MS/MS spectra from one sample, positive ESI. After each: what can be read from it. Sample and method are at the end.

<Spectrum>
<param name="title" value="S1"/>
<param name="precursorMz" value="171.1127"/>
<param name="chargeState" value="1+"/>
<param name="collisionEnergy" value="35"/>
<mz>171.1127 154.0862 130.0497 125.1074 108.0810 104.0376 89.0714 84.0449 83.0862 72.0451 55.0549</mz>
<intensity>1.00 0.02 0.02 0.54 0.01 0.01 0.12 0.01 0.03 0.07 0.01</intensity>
<assignment>"C8H15N2O2+ (precursor)" "" "" "C7H13N2+ loss of CH2O2" "" "" "C3H9N2O+ loss of C5H6O" "" "C6H11+ loss of C2H4N2O2" "C3H6NO+ loss of C5H9NO" ""</assignment>
</Spectrum>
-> C8H15N2O2+; most likely C8H14N2O2 as [M+H]+. No structure assigned. Class: Carboxylic acids and derivatives. Estimated probability 0.85. RT = 11.9 min

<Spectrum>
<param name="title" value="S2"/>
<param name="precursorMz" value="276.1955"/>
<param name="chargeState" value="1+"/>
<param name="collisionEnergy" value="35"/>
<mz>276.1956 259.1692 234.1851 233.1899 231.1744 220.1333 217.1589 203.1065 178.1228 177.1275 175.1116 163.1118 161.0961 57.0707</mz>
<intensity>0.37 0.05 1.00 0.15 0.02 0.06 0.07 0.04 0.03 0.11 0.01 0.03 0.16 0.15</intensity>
<assignment>"C17H26NO2+ (precursor)" "C17H23O2+ loss of NH3" "C15H24NO+ loss of C2H2O" "C16H25O+ loss of HNCO" "" "C13H18NO2+ loss of C4H8" "C15H21O+ loss of C2H5NO" "" "" "C12H17O+ loss of C5H9NO" "" "" "C11H13O+" "C4H9+"</assignment>
</Spectrum>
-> Composition C17H26NO2+; not identified further. Estimated probability 0.93. RT = 11.8 min.
Possible structures for C17H25NO2 [M+H]+ (probability): CC(C)(C)c1cc(C2CC(=O)N2)cc(C(C)(C)C)c1O (in silico) (0.10) | 3-(3,5-ditert-butyl-2-hydroxyphenyl)prop-2-enamide, CC(C)(C)c1cc(C=CC(N)=O)c(O)c(C(C)(C)C)c1 (0.03) | not listed (0.87)

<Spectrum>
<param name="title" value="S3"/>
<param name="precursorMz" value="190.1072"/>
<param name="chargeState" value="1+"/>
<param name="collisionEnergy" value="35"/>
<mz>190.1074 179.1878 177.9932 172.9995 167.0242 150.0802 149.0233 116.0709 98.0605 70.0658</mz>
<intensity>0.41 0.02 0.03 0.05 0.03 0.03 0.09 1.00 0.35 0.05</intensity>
<assignment>"C8H16NO4+ (precursor)" "" "" "" "" "" "" "C5H10NO2+ loss of C3H6O2" "C5H8NO+ loss of C3H8O3" "C4H8N+"</assignment>
</Spectrum>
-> Composition C8H16NO4+; not identified further. Class: Carboxylic acids and derivatives. Estimated probability 1.00. RT = 11.9 min

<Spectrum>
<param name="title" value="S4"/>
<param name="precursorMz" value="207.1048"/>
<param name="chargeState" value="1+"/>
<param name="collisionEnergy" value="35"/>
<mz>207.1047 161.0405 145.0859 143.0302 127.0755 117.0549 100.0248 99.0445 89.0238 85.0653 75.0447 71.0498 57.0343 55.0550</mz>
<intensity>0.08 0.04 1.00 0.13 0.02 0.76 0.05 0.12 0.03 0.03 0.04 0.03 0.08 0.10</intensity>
<assignment>"C9H19O3S+ (precursor)" "" "C7H13O3+ loss of C2H6S" "" "C7H11O2+ loss of C2H8OS" "C5H9O3+ loss of C4H10S" "" "C5H7O2+" "C3H5O3+" "C5H9O+" "C3H7O2+" "C4H7O+" "C3H5O+" "C4H7+"</assignment>
</Spectrum>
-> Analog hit: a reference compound | C[S+](C)CCC(O)CC(=O)[O-] | [M+H]+ | delta +28.0313 | +C2H4. Formula C9H18O3S, [M+H]+. The formula is firmer than the structure. RT = 12.0 min

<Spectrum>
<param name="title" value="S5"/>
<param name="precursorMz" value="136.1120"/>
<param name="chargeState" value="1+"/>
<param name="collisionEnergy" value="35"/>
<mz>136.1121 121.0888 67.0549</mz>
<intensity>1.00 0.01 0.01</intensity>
<assignment>"C9H14N+ (precursor)" "C8H11N+•" "C5H7+ loss of C4H7N"</assignment>
</Spectrum>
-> Composition C9H14N+; not identified further. Estimated probability 1.00. RT = 11.8 min

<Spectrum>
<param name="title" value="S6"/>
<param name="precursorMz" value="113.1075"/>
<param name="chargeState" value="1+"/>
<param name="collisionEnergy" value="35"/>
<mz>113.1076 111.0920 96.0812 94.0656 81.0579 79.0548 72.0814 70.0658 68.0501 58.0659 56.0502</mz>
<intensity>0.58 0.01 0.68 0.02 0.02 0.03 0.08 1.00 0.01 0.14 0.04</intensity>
<assignment>"C6H13N2+ (precursor)" "" "C6H10N+ loss of NH3" "" "" "" "C4H10N+ loss of C2H3N" "C4H8N+ loss of C2H5N" "" "C3H8N+ loss of C3H5N" ""</assignment>
</Spectrum>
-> C6H13N2+; most likely C6H12N2 as [M+H]+. No structure assigned. Estimated probability 0.96. RT = 11.7 min

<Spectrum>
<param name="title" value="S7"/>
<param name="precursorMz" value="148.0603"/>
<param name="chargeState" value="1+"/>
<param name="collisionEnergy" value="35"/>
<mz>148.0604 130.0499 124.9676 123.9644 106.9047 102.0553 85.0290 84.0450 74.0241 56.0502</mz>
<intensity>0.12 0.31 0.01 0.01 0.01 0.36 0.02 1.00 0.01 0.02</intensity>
<assignment>"C5H10NO4+ (precursor)" "C5H8NO3+ loss of H2O" "" "" "" "C4H8NO2+ loss of CH2O2" "C4H5O2+ loss of CH5NO2" "C4H6NO+ loss of CH2O2 + H2O" "" "C3H6N+ loss of C2H4O4"</assignment>
</Spectrum>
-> Putatively glutamic acid (C5H9NO4, [M+H]+): NC(CCC(=O)O)C(=O)O. Class: Organic acids and derivatives / Carboxylic acids and derivatives. RT = 11.7 min

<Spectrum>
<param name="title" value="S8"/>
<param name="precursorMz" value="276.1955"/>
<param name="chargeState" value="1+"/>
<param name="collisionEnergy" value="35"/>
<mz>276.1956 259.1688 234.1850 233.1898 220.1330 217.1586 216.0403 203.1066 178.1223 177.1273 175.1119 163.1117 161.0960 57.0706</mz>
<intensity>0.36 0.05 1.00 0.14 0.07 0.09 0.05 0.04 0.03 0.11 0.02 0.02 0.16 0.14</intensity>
<assignment>"C17H26NO2+ (precursor)" "" "C15H24NO+ loss of C2H2O" "C16H25O+ loss of HNCO" "C13H18NO2+ loss of C4H8" "C15H21O+ loss of C2H5NO" "" "C13H15O2+ loss of C4H11N" "" "C12H17O+ loss of C5H9NO" "" "" "C11H13O+" "C4H9+"</assignment>
</Spectrum>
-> Composition C17H26NO2+; not identified further. Estimated probability 0.93. RT = 12.0 min.
Possible structures for C17H25NO2 [M+H]+ (probability): CC(C)(C)c1cc(C2CC(=O)N2)cc(C(C)(C)C)c1O (in silico) (0.10) | 3-(3,5-ditert-butyl-2-hydroxyphenyl)prop-2-enamide, CC(C)(C)c1cc(C=CC(N)=O)c(O)c(C(C)(C)C)c1 (0.03) | not listed (0.87)

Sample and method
Acquired on: Q Exactive
Preparation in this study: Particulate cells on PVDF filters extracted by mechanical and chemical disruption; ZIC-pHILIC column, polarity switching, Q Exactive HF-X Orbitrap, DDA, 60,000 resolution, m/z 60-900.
Method: HILIC positive mode DDA
Material: standard mix of compounds in water
Run type: standard
This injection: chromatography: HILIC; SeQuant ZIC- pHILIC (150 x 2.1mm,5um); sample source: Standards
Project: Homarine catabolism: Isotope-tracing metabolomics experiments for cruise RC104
